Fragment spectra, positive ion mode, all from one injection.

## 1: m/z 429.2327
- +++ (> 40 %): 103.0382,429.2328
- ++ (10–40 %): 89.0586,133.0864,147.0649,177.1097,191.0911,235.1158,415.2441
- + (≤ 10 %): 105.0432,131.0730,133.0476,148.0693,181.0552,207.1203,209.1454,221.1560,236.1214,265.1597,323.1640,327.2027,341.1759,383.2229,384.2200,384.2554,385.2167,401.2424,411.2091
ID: The ion is C18H37O11+. Confidence 0.98. Retention 2.6 min.
Annotated peaks: 89.0586 = C4H9O2+; 103.0382 = C4H7O3+; 133.0864 = C6H13O3+; 147.0649 = C6H11O4+; 191.0911 = C8H15O5+; 235.1158 = C10H19O6+; 327.2027 = C14H31O8+; 429.2328 = C18H37O11+ precursor

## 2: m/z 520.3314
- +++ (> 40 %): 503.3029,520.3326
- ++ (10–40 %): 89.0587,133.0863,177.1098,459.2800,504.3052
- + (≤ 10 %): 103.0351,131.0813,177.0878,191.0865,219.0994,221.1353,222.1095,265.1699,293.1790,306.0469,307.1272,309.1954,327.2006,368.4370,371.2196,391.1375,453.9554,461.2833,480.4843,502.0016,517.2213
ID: undecaethylene glycol, OCCOCCOCCOCCOCCOCCOCCOCCOCCOCCOCCO; C22H46O12, [M+NH4]+. No standard was run. Likely class: Organooxygen compounds. Confidence 0.91. Retention 2.7 min.
Annotated peaks: 89.0587 = C4H9O2+; 133.0863 = C6H13O3+; 191.0865 = C15H11+; 327.2006 = C14H31O8+; 459.2800 = C20H43O11+ (C2H7NO lost); 503.3029 = C22H47O12+ (NH3 lost); 520.3326 = C22H50NO12+ precursor
Candidates for C22H46O12 [M+NH4]+, with the chance of each: 0.91 undecaethylene glycol, OCCOCCOCCOCCOCCOCCOCCOCCOCCOCCOCCO; 0.09 not listed

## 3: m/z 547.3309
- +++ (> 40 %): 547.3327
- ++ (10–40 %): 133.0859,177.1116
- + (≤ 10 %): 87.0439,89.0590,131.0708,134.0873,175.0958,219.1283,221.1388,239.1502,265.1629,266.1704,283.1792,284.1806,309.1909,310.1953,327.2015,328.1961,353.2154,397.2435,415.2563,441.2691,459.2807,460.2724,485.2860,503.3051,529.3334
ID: The ion is C24H51O13+. Likely class: Organooxygen compounds. Confidence 0.99. Retention 2.8 min.
Annotated peaks: 87.0439 = C4H7O2+; 89.0590 = C4H9O2+; 131.0708 = C6H11O3+; 133.0859 = C6H13O3+; 175.0958 = C8H15O4+; 177.1116 = C8H17O4+; 221.1388 = C10H21O5+; 239.1502 = C10H23O6+; 265.1629 = C12H25O6+; 309.1909 = C14H29O7+; 327.2015 = C14H31O8+; 353.2154 = C16H33O8+; 397.2435 = C18H37O9+; 415.2563 = C18H39O10+; 441.2691 = C20H41O10+; 459.2807 = C20H43O11+ (C4H8O2 lost); 503.3051 = C22H47O12+ (C2H4O lost); 547.3327 = C24H51O13+ precursor

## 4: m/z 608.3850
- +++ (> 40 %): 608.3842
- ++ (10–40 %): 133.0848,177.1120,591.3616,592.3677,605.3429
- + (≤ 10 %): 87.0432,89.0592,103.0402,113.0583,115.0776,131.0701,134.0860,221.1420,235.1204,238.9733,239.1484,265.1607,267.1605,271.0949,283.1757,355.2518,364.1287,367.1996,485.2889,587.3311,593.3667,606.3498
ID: HO-PEG13-OH, OCCOCCOCCOCCOCCOCCOCCOCCOCCOCCOCCOCCOCCO; C26H54O14, [M+NH4]+. No standard was run. Confidence 1.00. Retention 3.0 min.
Annotated peaks: 87.0432 = C4H7O2+; 89.0592 = C4H9O2+; 103.0402 = C4H7O3+; 131.0701 = C6H11O3+; 133.0848 = C6H13O3+; 177.1120 = C8H17O4+; 239.1484 = C10H23O6+; 265.1607 = C19H21O+; 267.1605 = C15H23O4+; 271.0949 = C16H15O4+; 283.1757 = C12H27O7+; 591.3616 = C26H55O14+ (NH3 lost); 608.3842 = C26H58NO14+ precursor
Candidates for C26H54O14 [M+NH4]+, with the chance of each: 1.00 HO-PEG13-OH, OCCOCCOCCOCCOCCOCCOCCOCCOCCOCCOCCOCCOCCO; 0.00 not listed

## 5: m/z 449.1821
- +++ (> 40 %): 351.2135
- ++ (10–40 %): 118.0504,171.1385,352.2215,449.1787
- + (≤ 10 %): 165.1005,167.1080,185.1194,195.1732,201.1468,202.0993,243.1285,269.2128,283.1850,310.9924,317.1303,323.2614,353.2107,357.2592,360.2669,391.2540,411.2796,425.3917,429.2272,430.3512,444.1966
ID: C18H34NaO9S+; most likely C18H34O9S as [M+Na]+. No structure assigned. Likely class: Fatty Acyls. This ion alone may not settle the call. Confidence 0.91. Retention 5.1 min.
Annotated peaks: 171.1385 = C10H19O2+; 269.2128 = C16H29O3+; 351.2135 = C18H32NaO5+ (H2O4S lost); 449.1787 = C18H34NaO9S+ precursor

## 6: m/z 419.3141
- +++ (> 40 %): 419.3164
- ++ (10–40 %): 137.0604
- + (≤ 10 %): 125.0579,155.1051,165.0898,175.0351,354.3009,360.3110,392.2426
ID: The ion is C24H44NaO4+. This ion alone may not settle the call. Confidence 0.97. Retention 8.1 min.
Annotated peaks: 125.0579 = C5H10NaO2+; 137.0604 = C8H9O2+; 155.1051 = C7H16NaO2+; 419.3164 = C24H44NaO4+ precursor

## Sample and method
Source: Homo sapiens
Acquired on: maXis
Preparation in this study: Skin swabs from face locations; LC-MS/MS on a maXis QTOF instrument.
This injection: time: day 14, 0 hours after use; material: facial skin swab; treatment: Colgate facial cleanser
Title: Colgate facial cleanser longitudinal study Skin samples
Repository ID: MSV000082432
